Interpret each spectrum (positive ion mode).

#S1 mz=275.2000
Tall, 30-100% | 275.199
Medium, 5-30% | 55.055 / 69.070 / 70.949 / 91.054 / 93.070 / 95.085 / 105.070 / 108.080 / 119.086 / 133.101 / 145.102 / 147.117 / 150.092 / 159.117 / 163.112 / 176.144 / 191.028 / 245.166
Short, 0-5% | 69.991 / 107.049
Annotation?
Composition C18H27O2+; not identified further. Confidence 1.00. RT 221 s.
Annotated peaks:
- 55.055 C4H7+
- 69.070 C5H9+
- 91.054 C7H7+
- 93.070 C7H9+
- 95.085 C7H11+
- 105.070 C8H9+
- 107.049 C7H7O+
- 119.086 C9H11+
- 133.101 C10H13+
- 145.102 C11H13+
- 147.117 C11H15+
- 159.117 C12H15+
- 163.112 C11H15O+
- 275.199 precursor

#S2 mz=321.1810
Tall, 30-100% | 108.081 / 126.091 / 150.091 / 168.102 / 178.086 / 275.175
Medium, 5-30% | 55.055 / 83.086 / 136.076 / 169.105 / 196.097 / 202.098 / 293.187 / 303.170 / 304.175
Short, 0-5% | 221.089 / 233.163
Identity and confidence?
Likely formula C17H24N2O4 ([M+H]+, ion C17H25N2O4+). Confidence 0.92. RT 219 s.
Annotated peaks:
- 55.055 C4H7+
- 83.086 C6H11+
- 108.081 C7H10N+
- 126.091 C7H12NO+
- 136.076 C8H10NO+
- 150.091 C9H12NO+
- 168.102 C9H14NO2+
- 178.086 C10H12NO2+
- 196.097 C10H14NO3+
- 275.175 C16H23N2O2+ (CH2O2 lost)
- 303.170 C17H23N2O3+ (H2O lost)

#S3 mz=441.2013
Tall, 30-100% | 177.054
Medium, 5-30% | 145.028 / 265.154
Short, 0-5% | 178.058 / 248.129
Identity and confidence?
Diferuloyl putrescine, C24H28N2O6, [M+H]+, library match (level 2). SMILES COc1cc(C=CC(=O)NCCCCNC(=O)C=Cc2ccc(O)c(OC)c2)ccc1O Isomers are not excluded. Class: Benzenoids > Phenols. RT 226 s.
Annotated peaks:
- 145.028 C9H5O2+
- 177.054 C10H9O3+ feruloyl acylium
- 248.129 C14H18NO3+ (*CCCCNC(=O)C=Cc1ccc(O)c(OC)c1)
- 265.154 C14H21N2O3+ (*NCCCCNC(=O)C=Cc1ccc(O)c(OC)c1)

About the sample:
Species: Rattus norvegicus
MS platform: Q Exactive
Setting: site MI
Material: cecum
Method: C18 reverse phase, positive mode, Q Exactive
Extract: 50% MeOH
Study: CMI - SEED - Cecum Metabolomics
